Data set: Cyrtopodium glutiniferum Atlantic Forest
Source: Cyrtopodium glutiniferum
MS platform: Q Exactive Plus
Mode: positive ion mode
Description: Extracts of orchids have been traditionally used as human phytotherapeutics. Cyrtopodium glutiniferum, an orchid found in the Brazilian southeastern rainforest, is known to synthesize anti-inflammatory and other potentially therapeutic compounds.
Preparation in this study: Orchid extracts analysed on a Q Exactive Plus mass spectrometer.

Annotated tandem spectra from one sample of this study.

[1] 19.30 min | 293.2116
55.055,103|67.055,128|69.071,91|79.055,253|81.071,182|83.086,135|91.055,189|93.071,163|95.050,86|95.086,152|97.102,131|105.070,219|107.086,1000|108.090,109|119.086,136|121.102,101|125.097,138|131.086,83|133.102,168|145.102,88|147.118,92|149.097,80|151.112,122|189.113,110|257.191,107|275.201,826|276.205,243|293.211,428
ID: The ion is C18H29O3+.
Peak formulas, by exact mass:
55.055 C4H7+
67.055 C5H7+
69.071 C5H9+
79.055 C6H7+
81.071 C6H9+
83.086 C6H11+
91.055 C7H7+
93.071 C7H9+
95.050 C6H7O+
95.086 C7H11+
97.102 C7H13+
105.070 C8H9+
107.086 C8H11+
119.086 C9H11+
121.102 C9H13+
125.097 C8H13O+
131.086 C10H11+
133.102 C10H13+
145.102 C11H13+
147.118 C11H15+
149.097 C10H13O+
151.112 C10H15O+
257.191 C18H25O+ loss of 2 H2O
275.201 C18H27O2+ loss of H2O
293.211 C18H29O3+ (precursor)

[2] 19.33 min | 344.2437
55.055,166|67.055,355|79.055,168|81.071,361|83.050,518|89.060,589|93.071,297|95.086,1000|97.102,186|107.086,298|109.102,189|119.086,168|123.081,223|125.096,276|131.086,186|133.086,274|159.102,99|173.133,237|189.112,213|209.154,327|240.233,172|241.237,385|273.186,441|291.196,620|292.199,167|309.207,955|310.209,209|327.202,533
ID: Likely formula C18H30O5 ([M+NH4]+, ion C18H34NO5+).
Peak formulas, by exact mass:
55.055 C4H7+
67.055 C5H7+
79.055 C6H7+
81.071 C6H9+
83.050 C5H7O+
93.071 C7H9+
95.086 C7H11+
97.102 C7H13+
107.086 C8H11+
109.102 C8H13+
119.086 C9H11+
123.081 C8H11O+
125.096 C8H13O+
131.086 C10H11+
159.102 C8H15O3+
173.133 C13H17+
189.112 C9H17O4+
209.154 C13H21O2+
240.233 C15H30NO+
273.186 C18H25O2+ loss of H9NO3
291.196 C18H27O3+ loss of 2 H2O + NH3
309.207 C18H29O4+ loss of H2O + NH3

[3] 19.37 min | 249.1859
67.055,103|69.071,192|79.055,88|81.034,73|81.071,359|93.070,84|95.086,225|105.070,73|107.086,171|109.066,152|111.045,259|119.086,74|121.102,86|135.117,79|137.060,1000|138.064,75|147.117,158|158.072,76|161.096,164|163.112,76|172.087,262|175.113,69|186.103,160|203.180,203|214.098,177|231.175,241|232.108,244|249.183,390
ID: The ion is C16H25O2+.
Peak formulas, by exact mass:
67.055 C5H7+
69.071 C5H9+
79.055 C6H7+
81.034 C5H5O+
81.071 C6H9+
93.070 C7H9+
95.086 C7H11+
105.070 C8H9+
107.086 C8H11+
109.066 C7H9O+
111.045 C6H7O2+
119.086 C9H11+
121.102 C9H13+
135.117 C10H15+
137.060 C8H9O2+
147.117 C11H15+
163.112 C11H15O+ loss of C5H10O
175.113 C12H15O+ loss of C4H10O
203.180 C15H23+ loss of CH2O2
231.175 C16H23O+ loss of H2O

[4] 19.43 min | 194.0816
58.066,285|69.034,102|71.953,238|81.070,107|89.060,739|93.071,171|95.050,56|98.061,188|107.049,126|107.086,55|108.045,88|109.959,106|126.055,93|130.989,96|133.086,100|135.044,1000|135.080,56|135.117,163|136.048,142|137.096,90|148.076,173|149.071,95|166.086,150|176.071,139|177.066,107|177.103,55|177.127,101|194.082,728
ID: The ion is C10H12NO3+.
Chance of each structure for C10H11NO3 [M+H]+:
N-[(E)-2-(2,5-dihydroxyphenyl)ethenyl]-N-methylformamide, CN(C=O)C=Cc1cc(O)ccc1O: 8%
4-(acetamidomethyl)benzoic acid, CC(=O)NCc1ccc(C(=O)O)cc1: 4%
something else: 88%
Peak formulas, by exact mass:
58.066 C3H8N+
69.034 C4H5O+
81.070 C6H9+
89.060 C4H9O2+
93.071 C7H9+
95.050 C6H7O+ loss of C4H5NO2
98.061 C5H8NO+ loss of C5H4O2
107.049 C7H7O+ loss of C3H5NO2
107.086 C8H11+ loss of C2HNO3
108.045 C6H6NO+ loss of C4H6O2
126.055 C6H8NO2+ loss of C4H4O
135.044 C8H7O2+ loss of C2H5NO
135.080 C9H11O+ loss of CHNO2
148.076 C9H10NO+ loss of CH2O2
166.086 C9H12NO2+ loss of CO
176.071 C10H10NO2+ loss of H2O
194.082 C10H12NO3+ (precursor)

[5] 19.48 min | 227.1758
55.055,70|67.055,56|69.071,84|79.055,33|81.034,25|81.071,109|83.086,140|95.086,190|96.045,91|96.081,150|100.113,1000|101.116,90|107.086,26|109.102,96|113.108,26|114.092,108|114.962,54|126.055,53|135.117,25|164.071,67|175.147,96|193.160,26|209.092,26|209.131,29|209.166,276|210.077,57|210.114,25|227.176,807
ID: The ion is C12H23N2O2+.
Peak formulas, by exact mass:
55.055 C4H7+
67.055 C5H7+
69.071 C5H9+
81.071 C6H9+
83.086 C6H11+
95.086 C7H11+
96.045 C5H6NO+
96.081 C6H10N+
100.113 C6H14N+
109.102 C8H13+
114.092 C6H12NO+
126.055 C6H8NO2+
209.166 C12H21N2O+ loss of H2O
227.176 C12H23N2O2+ (precursor)

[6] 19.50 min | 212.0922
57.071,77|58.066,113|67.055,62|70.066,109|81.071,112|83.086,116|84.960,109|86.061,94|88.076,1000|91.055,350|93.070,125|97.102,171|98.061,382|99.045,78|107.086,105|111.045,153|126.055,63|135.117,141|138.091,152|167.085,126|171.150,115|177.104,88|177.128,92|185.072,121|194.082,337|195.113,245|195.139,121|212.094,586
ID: The ion is C10H14NO4+.
Peak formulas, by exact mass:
57.071 C4H9+
58.066 C3H8N+
67.055 C5H7+
70.066 C4H8N+
81.071 C6H9+
83.086 C6H11+
86.061 C4H8NO+
88.076 C4H10NO+
91.055 C7H7+
93.070 C7H9+
97.102 C7H13+
98.061 C5H8NO+
99.045 C5H7O2+
107.086 C8H11+
111.045 C6H7O2+
126.055 C6H8NO2+ loss of C4H6O2
138.091 C8H12NO+ loss of C2H2O3
194.082 C10H12NO3+ loss of H2O
212.094 C10H14NO4+ (precursor)

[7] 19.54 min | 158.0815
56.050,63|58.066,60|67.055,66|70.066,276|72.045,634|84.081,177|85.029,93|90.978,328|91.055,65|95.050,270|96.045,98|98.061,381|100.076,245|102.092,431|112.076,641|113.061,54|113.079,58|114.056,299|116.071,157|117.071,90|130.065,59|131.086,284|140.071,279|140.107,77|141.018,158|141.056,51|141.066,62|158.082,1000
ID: The ion is C7H12NO3+.
Peak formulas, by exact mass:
56.050 C3H6N+
58.066 C3H8N+
67.055 C5H7+ loss of C2H5NO3
70.066 C4H8N+ loss of C3H4O3
72.045 C3H6NO+ loss of C4H6O2
84.081 C5H10N+ loss of C2H2O3
85.029 C4H5O2+ loss of C3H7NO
95.050 C6H7O+ loss of CH5NO2
96.045 C5H6NO+ loss of C2H6O2
98.061 C5H8NO+ loss of C2H4O2
100.076 C5H10NO+ loss of C2H2O2
102.092 C5H12NO+ loss of C2O2
112.076 C6H10NO+ loss of CH2O2
113.061 C6H9O2+ loss of CH3NO
114.056 C5H8NO2+ loss of C2H4O
116.071 C5H10NO2+ loss of C2H2O
140.071 C7H10NO2+ loss of H2O
141.056 C7H9O3+ loss of NH3
158.082 C7H12NO3+ (precursor)

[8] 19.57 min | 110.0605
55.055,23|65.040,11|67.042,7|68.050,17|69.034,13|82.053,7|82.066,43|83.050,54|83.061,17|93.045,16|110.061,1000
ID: The ion is C6H8NO+.
Peak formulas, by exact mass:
55.055 C4H7+ loss of C2HNO
65.040 C5H5+ loss of CH3NO
68.050 C4H6N+ loss of C2H2O
69.034 C4H5O+ loss of C2H3N
82.066 C5H8N+ loss of CO
83.050 C5H7O+ loss of HCN
110.061 C6H8NO+ (precursor)

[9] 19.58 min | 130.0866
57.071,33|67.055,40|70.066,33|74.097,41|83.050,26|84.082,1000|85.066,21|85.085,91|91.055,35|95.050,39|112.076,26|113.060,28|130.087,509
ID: Likely formula C6H11NO2 ([M+H]+, ion C6H12NO2+).
Peak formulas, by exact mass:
67.055 C5H7+ loss of CH5NO2
74.097 C4H12N+ loss of C2O2
84.082 C5H10N+ loss of CH2O2
130.087 C6H12NO2+ (precursor)

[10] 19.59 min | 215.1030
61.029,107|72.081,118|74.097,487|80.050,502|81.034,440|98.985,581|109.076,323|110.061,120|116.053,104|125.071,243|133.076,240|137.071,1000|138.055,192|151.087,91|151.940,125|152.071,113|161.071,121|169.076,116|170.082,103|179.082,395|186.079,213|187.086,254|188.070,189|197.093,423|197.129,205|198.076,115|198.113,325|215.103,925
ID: Likely formula C9H14N2O4 ([M+H]+, ion C9H15N2O4+).
Chance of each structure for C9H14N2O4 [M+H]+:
1-(5-methylpyrazin-2-yl)butane-1,2,3,4-tetrol, Cc1cnc(C(O)C(O)C(O)CO)cn1: 7%
1-(6-methylpyrazin-2-yl)butane-1,2,3,4-tetrol, Cc1cncc(C(O)C(O)C(O)CO)n1: 7%
something else: 86%
Peak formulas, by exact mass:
61.029 C2H5O2+
72.081 C4H10N+
74.097 C4H12N+
80.050 C5H6N+
81.034 C5H5O+
109.076 C6H9N2+
110.061 C6H8NO+
125.071 C6H9N2O+ loss of C3H6O3
133.076 C8H9N2+ loss of CH6O4
137.071 C7H9N2O+ loss of C2H6O3
138.055 C7H8NO2+ loss of C2H7NO2
151.087 C8H11N2O+ loss of CH2O2 + H2O
152.071 C8H10NO2+ loss of CH5NO2
161.071 C9H9N2O+ loss of 3 H2O
170.082 C8H12NO3+ loss of CH3NO
179.082 C9H11N2O2+ loss of 2 H2O
197.093 C9H13N2O3+ loss of H2O
198.076 C9H12NO4+ loss of NH3
215.103 C9H15N2O4+ (precursor)

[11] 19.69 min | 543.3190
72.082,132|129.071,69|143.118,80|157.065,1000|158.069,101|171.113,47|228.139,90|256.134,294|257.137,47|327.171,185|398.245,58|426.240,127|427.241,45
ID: Likely formula C29H42N4O6 ([M+H]+, ion C29H43N4O6+).
Chance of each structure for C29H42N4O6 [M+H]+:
Arthroamide, CC1NC(=O)C(C(C)C)NC(=O)CC(C=Cc2ccccc2)OC(=O)C(C(C)C)NC(=O)C(C(C)C)NC1=O: 18%
CC(NC(=O)C(NC(=O)C=CC=Cc1ccccc1)C(C)C)C(=O)NC(C(=O)NC(C(=O)O)C(C)C)C(C)C (in silico): 8%
something else: 74%
Peak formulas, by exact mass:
72.082 C4H10N+
129.071 C10H9+
143.118 C7H15N2O+
157.065 C11H9O+
171.113 C8H15N2O2+
228.139 C15H18NO+
256.134 C16H18NO2+
327.171 C19H23N2O3+
398.245 C23H32N3O3+
426.240 C24H32N3O4+

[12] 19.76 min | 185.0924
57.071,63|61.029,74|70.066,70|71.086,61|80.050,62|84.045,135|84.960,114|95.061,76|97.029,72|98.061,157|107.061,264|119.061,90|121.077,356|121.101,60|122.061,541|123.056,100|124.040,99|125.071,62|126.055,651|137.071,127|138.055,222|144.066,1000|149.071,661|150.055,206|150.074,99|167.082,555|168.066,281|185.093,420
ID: The ion is C8H13N2O3+.
Peak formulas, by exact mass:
57.071 C4H9+
61.029 C2H5O2+
70.066 C4H8N+
71.086 C5H11+
80.050 C5H6N+
84.045 C4H6NO+
95.061 C5H7N2+ loss of C3H6O3
97.029 C5H5O2+ loss of C3H8N2O
98.061 C5H8NO+ loss of C3H5NO2
107.061 C6H7N2+ loss of C2H6O3
119.061 C7H7N2+ loss of CH6O3
121.077 C7H9N2+ loss of CH2O2 + H2O
122.061 C7H8NO+ loss of CH5NO2
123.056 C6H7N2O+ loss of C2H6O2
124.040 C6H6NO2+ loss of C2H7NO
125.071 C6H9N2O+ loss of C2H4O2
126.055 C6H8NO2+ loss of C2H5NO
137.071 C7H9N2O+ loss of CH4O2
138.055 C7H8NO2+ loss of CH5NO
144.066 C6H10NO3+ loss of C2H3N
149.071 C8H9N2O+ loss of 2 H2O
150.055 C8H8NO2+ loss of H2O + NH3
167.082 C8H11N2O2+ loss of H2O
168.066 C8H10NO3+ loss of NH3
185.093 C8H13N2O3+ (precursor)

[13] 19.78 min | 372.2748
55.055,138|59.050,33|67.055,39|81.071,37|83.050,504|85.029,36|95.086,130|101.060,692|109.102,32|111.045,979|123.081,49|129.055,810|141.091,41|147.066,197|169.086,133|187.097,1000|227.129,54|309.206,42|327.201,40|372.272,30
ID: The ion is C20H38NO5+.
Peak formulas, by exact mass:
55.055 C4H7+
83.050 C5H7O+
95.086 C7H11+
101.060 C5H9O2+
111.045 C6H7O2+
123.081 C8H11O+
129.055 C6H9O3+
141.091 C8H13O2+
147.066 C6H11O4+
169.086 C9H13O3+
187.097 C9H15O4+
227.129 C12H19O4+
372.272 C20H38NO5+ (precursor)

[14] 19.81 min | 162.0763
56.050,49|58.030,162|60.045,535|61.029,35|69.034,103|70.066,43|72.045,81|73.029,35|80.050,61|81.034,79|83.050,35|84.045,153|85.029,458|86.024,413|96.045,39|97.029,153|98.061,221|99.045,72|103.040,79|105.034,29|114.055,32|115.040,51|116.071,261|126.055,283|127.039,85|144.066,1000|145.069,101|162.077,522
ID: The ion is C6H12NO4+.
Chance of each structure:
2-amino-3,4,5,6-tetrahydroxyhexanal, NC(C=O)C(O)C(O)C(O)CO as [M+H-H2O]+: 11%
Glucosamine, NC1C(O)OC(CO)C(O)C1O as [M+H-H2O]+: 5%
3-amino-2,3-dideoxy-scyllo-inosose, NC1CC(=O)C(O)C(O)C1O as [M+H]+: 3%
something else: 81%
Peak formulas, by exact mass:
56.050 C3H6N+
58.030 C2H4NO+
60.045 C2H6NO+
69.034 C4H5O+ loss of C2H7NO3
70.066 C4H8N+ loss of C2H4O4
72.045 C3H6NO+ loss of C3H6O3
80.050 C5H6N+ loss of CH6O4
81.034 C5H5O+ loss of CH7NO3
84.045 C4H6NO+ loss of C2H6O3
85.029 C4H5O2+ loss of C2H7NO2
86.024 C3H4NO2+ loss of C3H8O2
97.029 C5H5O2+ loss of CH7NO2
98.061 C5H8NO+ loss of CH2O2 + H2O
99.045 C5H7O2+ loss of CH5NO2
103.040 C4H7O3+ loss of C2H5NO
115.040 C5H7O3+ loss of CH5NO
116.071 C5H10NO2+ loss of CH2O2
126.055 C6H8NO2+ loss of 2 H2O
127.039 C6H7O3+ loss of H2O + NH3
144.066 C6H10NO3+ loss of H2O
162.077 C6H12NO4+ (precursor)

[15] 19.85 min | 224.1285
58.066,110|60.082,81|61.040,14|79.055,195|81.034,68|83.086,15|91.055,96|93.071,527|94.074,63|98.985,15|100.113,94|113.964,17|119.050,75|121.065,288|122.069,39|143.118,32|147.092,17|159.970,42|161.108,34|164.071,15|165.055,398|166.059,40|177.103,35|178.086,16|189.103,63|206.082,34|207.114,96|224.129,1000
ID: The ion is C12H18NO3+.
Chance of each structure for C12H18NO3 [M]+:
tyrosine betaine, C[N+](C)(C)C(Cc1ccc(O)cc1)C(=O)O: 10%
C[N+](C)(C)CC(OC(=O)O)c1ccccc1 (in silico): 5%
something else: 85%
Peak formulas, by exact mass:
58.066 C3H8N+
60.082 C3H10N+
79.055 C6H7+
81.034 C5H5O+
91.055 C7H7+
93.071 C7H9+
100.113 C6H14N+
119.050 C8H7O+
121.065 C8H9O+
165.055 C9H9O3+ loss of C3H9N
224.129 C12H18NO3+ (precursor)

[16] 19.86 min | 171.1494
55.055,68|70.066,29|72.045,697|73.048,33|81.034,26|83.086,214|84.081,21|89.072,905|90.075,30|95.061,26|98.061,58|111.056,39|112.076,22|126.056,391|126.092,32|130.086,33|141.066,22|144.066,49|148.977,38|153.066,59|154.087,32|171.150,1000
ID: Likely formula C9H18N2O ([M+H]+, ion C9H19N2O+).
Chance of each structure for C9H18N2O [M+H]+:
3-Cyclohexyl-1,1-dimethylurea, CN(C)C(=O)NC1CCCCC1: 20%
something else: 80%
Peak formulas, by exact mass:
55.055 C4H7+
72.045 C3H6NO+ loss of C6H13N
83.086 C6H11+ loss of C3H8N2O
89.072 C3H9N2O+ loss of C6H10
98.061 C5H8NO+ loss of C4H11N
171.150 C9H19N2O+ (precursor)

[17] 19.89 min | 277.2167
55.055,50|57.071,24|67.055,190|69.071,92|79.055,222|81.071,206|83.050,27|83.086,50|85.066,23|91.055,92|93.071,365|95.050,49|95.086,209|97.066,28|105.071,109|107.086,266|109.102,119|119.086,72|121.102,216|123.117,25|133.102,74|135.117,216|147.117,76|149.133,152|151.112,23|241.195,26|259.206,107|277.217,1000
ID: The ion is C18H29O2+.
Peak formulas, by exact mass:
55.055 C4H7+
57.071 C4H9+
67.055 C5H7+
69.071 C5H9+
79.055 C6H7+
81.071 C6H9+
83.050 C5H7O+
83.086 C6H11+
85.066 C5H9O+
91.055 C7H7+
93.071 C7H9+
95.050 C6H7O+
95.086 C7H11+
97.066 C6H9O+
105.071 C8H9+
107.086 C8H11+
109.102 C8H13+
119.086 C9H11+
121.102 C9H13+
123.117 C9H15+
133.102 C10H13+
135.117 C10H15+
147.117 C11H15+
149.133 C11H17+
151.112 C10H15O+
259.206 C18H27O+ loss of H2O
277.217 C18H29O2+ (precursor)

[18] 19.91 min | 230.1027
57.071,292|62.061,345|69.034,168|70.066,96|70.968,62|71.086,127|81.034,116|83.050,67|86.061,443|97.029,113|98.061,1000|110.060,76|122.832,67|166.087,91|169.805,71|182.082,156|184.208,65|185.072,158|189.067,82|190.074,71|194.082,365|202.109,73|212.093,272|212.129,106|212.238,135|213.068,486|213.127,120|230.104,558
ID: The ion is C10H16NO5+.
Peak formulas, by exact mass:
57.071 C4H9+
62.061 C2H8NO+
69.034 C4H5O+
70.066 C4H8N+
71.086 C5H11+
81.034 C5H5O+
83.050 C5H7O+
86.061 C4H8NO+
97.029 C5H5O2+
98.061 C5H8NO+
110.060 C6H8NO+
166.087 C9H12NO2+ loss of CH2O2 + H2O
182.082 C9H12NO3+ loss of CH4O2
194.082 C10H12NO3+ loss of 2 H2O
202.109 C9H16NO4+ loss of CO
212.093 C10H14NO4+ loss of H2O
230.104 C10H16NO5+ (precursor)

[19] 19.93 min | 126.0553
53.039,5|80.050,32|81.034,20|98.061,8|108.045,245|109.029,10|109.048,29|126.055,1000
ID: Likely formula C6H7NO2 ([M+H]+, ion C6H8NO2+).
Chance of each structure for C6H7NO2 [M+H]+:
4-iminocyclohexa-1,5-diene-1,3-diol, N=C1C=CC(O)=CC1O: 12%
4-Aminocatechol, Nc1ccc(O)c(O)c1: 11%
2-aminobenzene-1,3-diol, Nc1c(O)cccc1O: 7%
3-aminobenzene-1,2-diol, Nc1cccc(O)c1O: 5%
aminohydroquinone, Nc1cc(O)ccc1O: 4%
something else: 61%
Peak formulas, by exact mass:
80.050 C5H6N+ loss of CH2O2
81.034 C5H5O+ loss of CH3NO
108.045 C6H6NO+ loss of H2O
126.055 C6H8NO2+ (precursor)

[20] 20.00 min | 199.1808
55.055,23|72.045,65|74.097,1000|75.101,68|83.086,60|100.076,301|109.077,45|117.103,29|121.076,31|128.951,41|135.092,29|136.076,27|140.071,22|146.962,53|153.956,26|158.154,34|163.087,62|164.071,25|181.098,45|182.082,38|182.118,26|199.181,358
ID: Likely formula C11H22N2O ([M+H]+, ion C11H23N2O+). Likely class: Organic carbonic acids and derivatives.
Chance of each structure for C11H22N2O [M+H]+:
3-cyclohexyl-1,1-diethylurea, CCN(CC)C(=O)NC1CCCCC1: 17%
3-(cyclopentylmethyl)-1,1-diethylurea, CCN(CC)C(=O)NCC1CCCC1: 5%
something else: 78%
Peak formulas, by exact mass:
72.045 C3H6NO+
74.097 C4H12N+
83.086 C6H11+
100.076 C5H10NO+ loss of C6H13N
109.077 C6H9N2+ loss of C5H14O
199.181 C11H23N2O+ (precursor)

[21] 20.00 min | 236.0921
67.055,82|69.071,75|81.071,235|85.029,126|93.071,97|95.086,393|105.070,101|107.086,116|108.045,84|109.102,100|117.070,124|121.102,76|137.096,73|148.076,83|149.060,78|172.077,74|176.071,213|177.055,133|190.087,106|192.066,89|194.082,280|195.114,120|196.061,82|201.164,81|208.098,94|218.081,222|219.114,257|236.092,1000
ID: The ion is C12H14NO4+.
Peak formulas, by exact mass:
67.055 C5H7+
69.071 C5H9+
81.071 C6H9+
85.029 C4H5O2+
93.071 C7H9+
95.086 C7H11+
105.070 C8H9+
107.086 C8H11+
108.045 C6H6NO+
117.070 C9H9+
121.102 C9H13+
137.096 C9H13O+ loss of C3HNO3
148.076 C9H10NO+ loss of C3H4O3
149.060 C9H9O2+ loss of C3H5NO2
172.077 C11H10NO+ loss of CH2O2 + H2O
176.071 C10H10NO2+ loss of C2H4O2
177.055 C10H9O3+ loss of C2H5NO
190.087 C11H12NO2+ loss of CH2O2
192.066 C10H10NO3+ loss of C2H4O
194.082 C10H12NO3+ loss of C2H2O
196.061 C9H10NO4+ loss of C3H4
208.098 C11H14NO3+ loss of CO
218.081 C12H12NO3+ loss of H2O
236.092 C12H14NO4+ (precursor)

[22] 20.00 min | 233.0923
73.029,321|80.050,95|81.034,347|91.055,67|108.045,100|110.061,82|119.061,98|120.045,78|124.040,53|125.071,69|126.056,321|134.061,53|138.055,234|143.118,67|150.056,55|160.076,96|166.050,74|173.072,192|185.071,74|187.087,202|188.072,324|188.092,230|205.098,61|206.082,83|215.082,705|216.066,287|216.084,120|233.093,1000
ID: The ion is C12H13N2O3+.
Peak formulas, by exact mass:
73.029 C3H5O2+
80.050 C5H6N+
81.034 C5H5O+
91.055 C7H7+
108.045 C6H6NO+
110.061 C6H8NO+
119.061 C7H7N2+
120.045 C7H6NO+
124.040 C6H6NO2+
125.071 C6H9N2O+
126.056 C6H8NO2+
134.061 C8H8NO+ loss of C4H5NO2
138.055 C7H8NO2+ loss of C5H5NO
150.056 C8H8NO2+ loss of C4H5NO
160.076 C10H10NO+ loss of C2H3NO2
166.050 C8H8NO3+ loss of C4H5N
173.072 C10H9N2O+ loss of C2H4O2
185.071 C11H9N2O+ loss of CH4O2
187.087 C11H11N2O+ loss of CH2O2
188.072 C11H10NO2+ loss of CH3NO
205.098 C11H13N2O2+ loss of CO
206.082 C11H12NO3+ loss of HCN
215.082 C12H11N2O2+ loss of H2O
216.066 C12H10NO3+ loss of NH3
233.093 C12H13N2O3+ (precursor)
